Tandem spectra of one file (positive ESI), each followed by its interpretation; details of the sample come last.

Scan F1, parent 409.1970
86.0969 = 100 <C5H12N+> / 136.0757 = 31 <C8H10NO+> / 200.1282 = 27 <C10H18NO3+> /
264.1226 = 14 / 219.7565 = 12 / 115.0392 = 12 <C5H7O3+> /
182.0812 = 11 <C9H12NO3+> / 165.0542 = 8 <C9H9O3+> / 182.1173 = 8 <C10H16NO2+> /
120.0809 = 4 <C8H10N+> / 232.0961 = 3 / 114.0550 = 3 /
69.0702 = 3 / 87.0444 = 3 / 119.0486 = 3 /
250.1072 = 2 / 228.1242 = 2
ID: C20H29N2O7+; most likely C20H28N2O7 as [M+H]+. No structure assigned. Observed at 167 s.

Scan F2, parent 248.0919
248.0918 = 100 <precursor> / 206.0812 = 93 <C11H12NO3+ loss of C2H2O> / 120.0810 = 36 <C8H10N+> /
202.0859 = 22 <C12H12NO2+ loss of CH2O2> / 150.0917 = 8 <C9H12NO+ loss of C4H2O3> / 174.0910 = 6 <C11H12NO+ loss of C2H2O3> /
101.0234 = 6 <C4H5O3+> / 146.0601 = 6 <C9H8NO+> / 230.0815 = 5 <C13H12NO3+ loss of H2O> /
184.0758 = 5 <C12H10NO+ loss of CH2O2 + H2O> / 55.0184 = 5 <C3H3O+> / 160.0757 = 5 <C10H10NO+ loss of C3H4O3> /
108.0810 = 4 <C7H10N+> / 156.0809 = 3 / 103.0544 = 3 /
118.0651 = 3 / 91.0546 = 2 / 189.0557 = 2 /
188.0692 = 2 / 225.0444 = 2 / 220.0985 = 2 /
131.0494 = 2
ID: Composition C13H14NO4+; not identified further. Observed at 167 s.

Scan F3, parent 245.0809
199.0754 = 100 <C13H11O2+ loss of CH2O2> / 161.0233 = 34 <C9H5O3+ loss of C5H8O> / 245.0806 = 23 <precursor> /
86.0970 = 16 / 179.0340 = 15 <C9H7O4+ loss of C5H6> / 171.0807 = 15 <C12H11O+ loss of C2H2O3> /
227.0707 = 14 <C14H11O3+ loss of H2O> / 70.0658 = 7 / 133.0285 = 7 <C8H5O2+> /
120.0812 = 7 / 143.0864 = 5 <C11H11+> / 128.0619 = 4 /
181.0651 = 4 / 105.0338 = 4 / 157.0647 = 3 /
147.0442 = 3 / 91.0549 = 3 / 199.0542 = 2 /
153.0701 = 2
ID: Formula only (level 4): C14H12O4, [M+H]+. Observed at 167 s.

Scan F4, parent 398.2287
72.0814 = 100 <C4H10N+> / 116.0708 = 94 <C5H10NO2+> / 70.0657 = 31 <C4H8N+> /
156.1016 = 8 <C8H14NO2+> / 86.0972 = 7 <C5H12N+> / 55.0548 = 4 /
121.0651 = 3 / 74.0969 = 3
ID: C19H32N3O6+; most likely C19H31N3O6 as [M+H]+. No structure assigned. Class: Carboxylic acids and derivatives. Observed at 168 s.

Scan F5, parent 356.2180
86.0969 = 100 <C5H12N+> / 132.1020 = 35 <C6H14NO2+> / 197.1284 = 24 <C10H17N2O2+> /
84.0449 = 11 <C4H6NO+> / 182.1177 = 6 <C10H16NO2+> / 129.0658 = 3 /
141.0658 = 3 / 114.0554 = 2
ID: Composition C17H30N3O5+; not identified further. Observed at 168 s.

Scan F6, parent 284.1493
194.1175 = 100 <C11H16NO2+ loss of C3H6O3> / 138.0551 = 72 <C7H8NO2+> / 224.1278 = 68 <C12H18NO3+ loss of C2H4O2> /
178.1227 = 65 <C11H16NO+> / 220.1335 = 44 <C13H18NO2+ loss of CH2O2 + H2O> / 103.0393 = 29 <C4H7O3+> /
238.1441 = 25 <C13H20NO3+ loss of CH2O2> / 221.1215 = 23 / 266.0799 = 17 /
122.0601 = 15 <C7H8NO+> / 136.0753 = 13 <C8H10NO+> / 222.1113 = 12 /
238.0841 = 12 <C12H14O5+•> / 182.1172 = 11 <C10H16NO2+> / 284.1469 = 11 <precursor> /
130.0658 = 11 <C9H8N+> / 269.9762 = 11 / 164.0703 = 10 <C9H10NO2+> /
266.1396 = 9 <C14H20NO4+ loss of H2O> / 148.1118 = 9 <C10H14N+> / 170.0791 = 9 /
248.1281 = 8 <C14H18NO3+ loss of 2 H2O> / 80.0497 = 8 <C5H6N+> / 224.1048 = 8 /
150.1276 = 7 <C10H16N+> / 73.0289 = 7 <C3H5O2+> / 110.0602 = 7 <C6H8NO+> /
86.0966 = 7 <C5H12N+> / 94.0652 = 6 <C6H8N+> / 160.1110 = 6 /
166.1222 = 6 <C10H16NO+> / 139.0385 = 6 <C7H7O3+> / 106.0656 = 5 <C7H8N+> /
68.9401 = 5 / 192.1019 = 5 <C11H14NO2+ loss of C3H8O3> / 57.0342 = 5 <C3H5O+>
ID: Composition C14H22NO5+; not identified further. Class: Carboxylic acids and derivatives. Observed at 169 s.

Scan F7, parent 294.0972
202.0862 = 100 <C12H12NO2+ loss of C2H4O4> / 120.0809 = 87 <C8H10N+> / 230.0811 = 35 <C13H12NO3+ loss of CH2O2 + H2O> /
101.0237 = 22 <C4H5O3+> / 184.0759 = 14 <C12H10NO+> / 174.0914 = 13 <C11H12NO+> /
248.0926 = 10 <C13H14NO4+ loss of CH2O2> / 156.0806 = 8 <C11H10N+> / 131.0493 = 8 <C9H7O+> /
248.1243 = 7 / 220.0429 = 7 / 103.0548 = 6 <C8H7+> /
146.0602 = 6 <C9H8NO+> / 91.0548 = 6 <C7H7+> / 73.0290 = 5 <C3H5O2+> /
130.0653 = 5 <C9H8N+> / 212.0703 = 4 <C13H10NO2+ loss of CH6O4> / 130.0502 = 4 <C5H8NO3+> /
55.0187 = 4 <C3H3O+> / 118.0655 = 3 / 157.0645 = 3 /
258.0764 = 3 / 276.1222 = 2 / 276.0886 = 2 /
220.0971 = 2
ID: C14H16NO6+; most likely C14H15NO6 as [M+H]+. No structure assigned. Class: Carboxylic acids and derivatives. Observed at 169 s.
Candidates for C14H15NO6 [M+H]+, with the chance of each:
O=C(O)CCC(=O)C(=O)NC(Cc1ccccc1)C(=O)O (in silico), p=0.19
O=C(CCC(=O)C(=O)O)NC(Cc1ccccc1)C(=O)O (in silico), p=0.03
other, p=0.78

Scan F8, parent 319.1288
120.0810 = 100 <C8H10N+> / 126.0551 = 80 <C6H8NO2+> / 144.0656 = 47 <C6H10NO3+> /
154.0499 = 44 <C7H8NO3+> / 273.1228 = 35 / 98.0605 = 17 <C5H8NO+> /
219.9040 = 12 / 55.0550 = 10 <C4H7+> / 219.9303 = 7 /
255.1136 = 5 <C15H15N2O2+ loss of CH2O2 + H2O> / 114.0556 = 4 <C5H8NO2+> / 183.0790 = 3 /
72.0818 = 3 / 301.1209 = 3 / 319.1274 = 3 <precursor> /
303.3235 = 3 / 268.3066 = 3 / 69.0626 = 2 /
104.0437 = 2 / 66.0561 = 2
ID: C16H19N2O5+; most likely C16H18N2O5 as [M+H]+. No structure assigned. Class: Carboxylic acids and derivatives. Observed at 169 s.

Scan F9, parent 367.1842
367.1835 = 100 <precursor> / 254.0997 = 69 <C10H17NNaO5+> / 253.1523 = 51 <C11H22N2NaO3+> /
268.1151 = 43 / 154.0833 = 18 <C6H13NNaO2+> / 140.0680 = 14 <C5H11NNaO2+> /
155.0310 = 11 / 74.0970 = 6 <C4H12N+> / 303.3427 = 5 /
69.0701 = 4 <C5H9+> / 227.8417 = 4 / 266.9753 = 4
ID: C16H28N2NaO6+; most likely C16H28N2O6 as [M+Na]+. No structure assigned. Class: Carboxylic acids and derivatives. Observed at 170 s.
Candidates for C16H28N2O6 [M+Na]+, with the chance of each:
CC(C)CC(NC(=O)CCCC(=O)O)C(=O)NC(C(=O)O)C(C)C (in silico), p=0.07
CC(C)CC(NC(=O)C(NC(=O)CCCC(=O)O)C(C)C)C(=O)O (in silico), p=0.03
other, p=0.90

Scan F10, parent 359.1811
86.0969 = 100 <C5H12N+> / 72.0814 = 76 <C4H10N+> / 327.0977 = 42 /
132.1021 = 37 <C6H14NO2+> / 118.0866 = 29 <C5H12NO2+> / 299.1031 = 19 /
182.0815 = 18 <C9H12NO3+> / 154.0863 = 17 <C8H12NO2+> / 200.0924 = 14 <C9H14NO4+> /
196.0965 = 13 <C10H14NO3+> / 214.1071 = 12 <C10H16NO4+> / 168.1018 = 10 <C9H14NO2+> /
260.0892 = 8 / 148.1121 = 7 <C10H14N+> / 69.0703 = 7 <C5H9+> /
101.0237 = 6 <C4H5O3+> / 100.0397 = 6 <C4H6NO2+> / 341.1130 = 5 /
144.0655 = 5 <C6H10NO3+> / 232.0958 = 4 / 200.1255 = 4 /
114.0549 = 4 / 74.0970 = 4 / 120.0807 = 3 /
251.0810 = 3 / 55.0547 = 3 / 213.0643 = 3 /
182.1173 = 3 / 242.0817 = 3
ID: C16H27N2O7+; most likely C16H26N2O7 as [M+H]+. No structure assigned. Class: Carboxylic acids and derivatives. Observed at 170 s.

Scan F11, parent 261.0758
261.0755 = 100 <precursor> / 151.0390 = 72 <C8H7O3+> / 215.0699 = 36 <C13H11O3+ loss of CH2O2> /
187.0756 = 19 <C12H11O2+ loss of C2H2O3> / 169.0647 = 11 <C12H9O+ loss of C2H4O4> / 137.0234 = 10 <C7H5O3+> /
123.0445 = 9 <C7H7O2+> / 179.0340 = 8 <C9H7O4+ loss of C5H6O> / 173.0593 = 7 <C11H9O2+ loss of C3H4O3> /
201.0538 = 7 / 219.0647 = 6 / 197.0597 = 6 <C13H9O2+ loss of CH2O2 + H2O> /
191.0699 = 6 <C11H11O3+ loss of C3H2O2> / 97.0283 = 6 <C5H5O2+> / 141.0699 = 5 <C11H9+> /
188.0704 = 5 / 243.0641 = 5 / 163.0762 = 4 <C10H11O2+ loss of C4H2O3> /
159.0921 = 4 / 86.0968 = 4 / 145.0650 = 4 <C10H9O+> /
146.0602 = 3 / 224.2842 = 3 / 233.0809 = 3 <C13H13O4+ loss of CO> /
215.1163 = 3 / 171.0802 = 3 / 216.1020 = 3 /
163.0395 = 2 / 115.0549 = 2 / 95.0492 = 2 /
204.0807 = 2 / 181.0641 = 2 / 107.0492 = 2 /
129.0699 = 2 / 180.9807 = 2 / 136.0641 = 2
ID: Composition C14H13O5+; not identified further. Observed at 171 s.

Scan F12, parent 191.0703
145.0649 = 100 <C10H9O+ loss of CH2O2> / 117.0701 = 41 <C9H9+ loss of C2H2O3> / 173.0598 = 36 <C11H9O2+ loss of H2O> /
191.0699 = 9 <precursor> / 167.9771 = 6 / 139.9824 = 5 /
163.0754 = 4 / 116.9665 = 2
ID: Composition C11H11O3+; not identified further. Observed at 172 s.

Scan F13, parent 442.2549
86.0970 = 100 <C5H12N+> / 72.0814 = 46 <C4H10N+> / 70.0657 = 44 <C4H8N+> /
116.0706 = 39 <C5H10NO2+> / 215.1382 = 22 / 186.1117 = 19 /
214.1070 = 15 <C10H16NO4+> / 229.1544 = 11 <C11H21N2O3+> / 200.1288 = 11 <C10H18NO3+> /
221.9661 = 10 / 221.9409 = 10 / 74.0968 = 8 <C4H12N+> /
228.1208 = 7 / 168.1013 = 6 / 141.0118 = 4
ID: C21H36N3O7+; most likely C21H35N3O7 as [M+H]+. No structure assigned. Class: Carboxylic acids and derivatives. Observed at 173 s.

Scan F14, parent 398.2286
116.0709 = 100 <C5H10NO2+> / 72.0814 = 98 <C4H10N+> / 70.0658 = 33 <C4H8N+> /
156.1021 = 9 <C8H14NO2+> / 86.0969 = 5 <C5H12N+> / 55.0548 = 5 <C4H7+>
ID: C19H32N3O6+; most likely C19H31N3O6 as [M+H]+. No structure assigned. Class: Carboxylic acids and derivatives. Observed at 174 s.

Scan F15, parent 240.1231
194.1179 = 100 <C11H16NO2+ loss of CH2O2> / 182.1176 = 91 <C10H16NO2+ loss of C2H2O2> / 138.0549 = 83 <C7H8NO2+> /
222.1124 = 76 <C12H16NO3+ loss of H2O> / 136.1123 = 76 <C9H14N+> / 154.0500 = 70 <C7H8NO3+ loss of C5H10O> /
126.0555 = 51 <C6H8NO2+> / 80.0500 = 44 <C5H6N+> / 240.1232 = 43 <precursor> /
120.0444 = 30 <C7H6NO+> / 166.0500 = 30 <C8H8NO3+ loss of C4H10O> / 69.0705 = 27 <C5H9+> /
94.0655 = 13 <C6H8N+> / 140.0705 = 10 <C7H10NO2+> / 83.0496 = 8 <C5H7O+> /
176.1065 = 7 <C11H14NO+ loss of CH2O2 + H2O> / 166.1223 = 7 <C10H16NO+ loss of C2H2O3> / 55.0549 = 6 <C4H7+> /
152.1072 = 6 <C9H14NO+ loss of C3H4O3> / 74.0141 = 5 / 204.1007 = 5 /
110.0603 = 5 <C6H8NO+> / 86.0965 = 5 <C5H12N+> / 55.0187 = 5 <C3H3O+> /
72.0043 = 5
ID: C12H18NO4+; most likely C12H17NO4 as [M+H]+. No structure assigned. Observed at 174 s.

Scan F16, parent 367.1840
367.1828 = 100 <precursor> / 254.0997 = 76 <C10H17NNaO5+> / 253.1523 = 56 <C11H22N2NaO3+> /
268.1156 = 55 <C11H19NNaO5+ loss of C5H9NO> / 224.0816 = 23 / 154.0842 = 16 <C6H13NNaO2+> /
140.0683 = 14 <C5H11NNaO2+> / 213.0656 = 13 / 155.0320 = 12 <C5H8NaO4+> /
252.0772 = 7 / 86.0971 = 5 <C5H12N+> / 185.0719 = 5 <C11H9N2O+> /
72.0816 = 5 <C4H10N+> / 141.0175 = 4 / 303.3307 = 4 /
236.0903 = 4 <C10H15NNaO4+> / 258.1323 = 4 <C10H21NNaO5+> / 67.0917 = 3
ID: C16H28N2NaO6+; most likely C16H28N2O6 as [M+Na]+. No structure assigned. Class: Carboxylic acids and derivatives. Observed at 175 s.
Candidates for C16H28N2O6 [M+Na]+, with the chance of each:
CC(C)CC(NC(=O)CCCC(=O)O)C(=O)NC(C(=O)O)C(C)C (in silico), p=0.07
CC(C)CC(NC(=O)C(NC(=O)CCCC(=O)O)C(C)C)C(=O)O (in silico), p=0.03
other, p=0.90

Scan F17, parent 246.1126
121.0650 = 100 <C8H9O+> / 228.1019 = 52 <C14H14NO2+ loss of H2O> / 200.1071 = 50 <C13H14NO+ loss of CH2O2> /
107.0495 = 9 <C7H7O+> / 80.0502 = 9 <C5H6N+> / 246.1127 = 8 <precursor> /
98.0606 = 7 <C5H8NO+> / 133.0649 = 7 <C9H9O+> / 103.0544 = 7 <C8H7+> /
93.0703 = 6 <C7H9+> / 188.1065 = 5 / 131.0495 = 4 <C9H7O+> /
91.0545 = 4 <C7H7+> / 220.0724 = 4 / 94.0656 = 4 /
198.0909 = 3 / 210.0914 = 3 / 108.0450 = 3 /
120.0810 = 3 / 218.1175 = 3 / 105.0702 = 2 /
220.0458 = 2 / 228.0644 = 2 / 185.0833 = 2
ID: Composition C14H16NO3+; not identified further. Observed at 176 s.

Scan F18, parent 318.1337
228.1019 = 100 <C14H14NO2+ loss of C3H6O3> / 258.1121 = 49 / 212.1073 = 42 <C14H14NO+> /
254.1178 = 34 <C16H16NO2+ loss of CH2O2 + H2O> / 103.0393 = 28 <C4H7O3+> / 131.0494 = 22 <C9H7O+> /
182.0967 = 20 <C13H12N+> / 114.0552 = 18 <C5H8NO2+> / 272.1281 = 18 <C16H18NO3+ loss of CH2O2> /
91.0548 = 15 <C7H7+> / 80.0498 = 15 <C5H6N+> / 216.1007 = 14 /
182.1172 = 14 <C10H16NO2+> / 240.1014 = 13 / 184.1118 = 13 <C13H14N+> /
115.0392 = 12 <C5H7O3+> / 86.0969 = 12 <C5H12N+> / 282.1124 = 12 <C17H16NO3+ loss of 2 H2O> /
256.0979 = 11 <C15H14NO3+ loss of C2H6O2> / 194.0965 = 10 <C14H12N+> / 318.1340 = 10 <precursor> /
107.0494 = 10 <C7H7O+> / 73.0290 = 9 <C3H5O2+> / 208.1121 = 8 <C15H14N+> /
103.0546 = 8 <C8H7+> / 85.0289 = 7 <C4H5O2+> / 300.1220 = 7 /
187.0595 = 6 / 130.0651 = 6 <C9H8N+> / 170.0961 = 6 <C12H12N+> /
200.1068 = 6 <C13H14NO+> / 87.0446 = 6 <C4H7O2+> / 57.0342 = 6 <C3H5O+> /
230.1166 = 5 / 236.0719 = 5 <C15H10NO2+ loss of C2H10O3> / 228.1227 = 5
ID: C17H20NO5+; most likely C17H19NO5 as [M+H]+. No structure assigned. Observed at 176 s.

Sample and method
Listed for the study as a whole: Botrytis cinerea, Bacillus subtilis
Mass spectrometer: Q Exactive HF
Study design: Time-course untargeted metabolomics of Botrytis cinerea monocultures and cocultures with wild-type or extracellular matrix mutant Bacillus subtilis at 6, 24 and 48 h. Cell fractions were extracted with methanol and supernatants with ethyl acetate. Botrytis was also treated with purified TasA or fengycin.
Method: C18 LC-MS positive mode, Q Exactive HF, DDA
Title: Botrytis-Bacillus - Interaction
Repository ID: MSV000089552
